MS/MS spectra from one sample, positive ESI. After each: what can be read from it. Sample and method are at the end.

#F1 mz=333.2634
top [>50%] | 279.230 [C18H31O2+]
high [20-50%] | 201.148 [C11H21O3+] 280.236
mid [5-20%] | 113.102 119.087 135.117 [C10H15+] 165.128 [C11H17O+] 167.150 187.133 [C10H19O3+] 195.151 223.167 251.238 [C17H31O+] 261.227 262.221 279.189 297.130 297.242 [C18H33O3+] 298.245
Call: Composition C18H37O5+; not identified further. Class: Fatty Acyls. Estimated probability 0.97. tR 4.7 min.

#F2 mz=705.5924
top [>50%] | 184.073 [C5H15NO4P+]
high [20-50%] | 705.589 [precursor]
mid [5-20%] | 183.213 185.073 223.055 563.514 [C33H72O4P+] 564.531 [C36H70NO3+] 703.516 703.576
low [<5%] | 85.101 140.068 221.145 299.086 427.152 458.467 499.059 561.485 702.411
Call: Lipid: SM 34:0;O2 (C39H81N2O6P, [M+H]+). tR 6.9 min.

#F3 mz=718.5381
top [>50%] | 577.516 [C37H69O4+]
high [20-50%] | 184.071 [C9H12O4+•] 578.507 578.540
mid [5-20%] | 95.083 125.131 143.015 149.130 205.081 217.007 239.236 [C16H31O+] 282.278 [C18H36NO+] 308.299 333.133 334.771 421.231 [C20H38O7P+] 511.787 716.496
Call: Composition C39H77NO8P+; not identified further. Class: Glycerophospholipids. Estimated probability 1.00. tR 6.9 min.

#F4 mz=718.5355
top [>50%] | 577.512
high [20-50%] | 184.073 [C5H15NO4P+] 579.531 [C37H71O4+] 718.525
mid [5-20%] | 125.001 158.974 184.891 185.072 257.295 299.260 384.929 418.723 578.496 578.528 [C33H73NO4P+] 636.848 663.428 708.896 715.567
Call: Composition C39H77NO8P+; not identified further. Class: Glycerophospholipids. Estimated probability 0.99. tR 7.0 min.

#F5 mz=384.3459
top [>50%] | 338.341 [C22H44NO+]
high [20-50%] | 339.345
mid [5-20%] | 94.971 95.088 121.102 135.117 [C10H15+] 142.124 163.151 182.189 [C12H24N+] 191.184 212.200 [C13H26NO+] 255.252 268.270 294.822 315.271 321.330 339.050 382.438
Call: Composition C23H46NO3+; not identified further. Estimated probability 0.91. tR 7.7 min.

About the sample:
MS platform: maXis
Study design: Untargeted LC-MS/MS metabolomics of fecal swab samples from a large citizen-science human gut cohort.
Run type: blank
Title: AmericanGut3K dataset
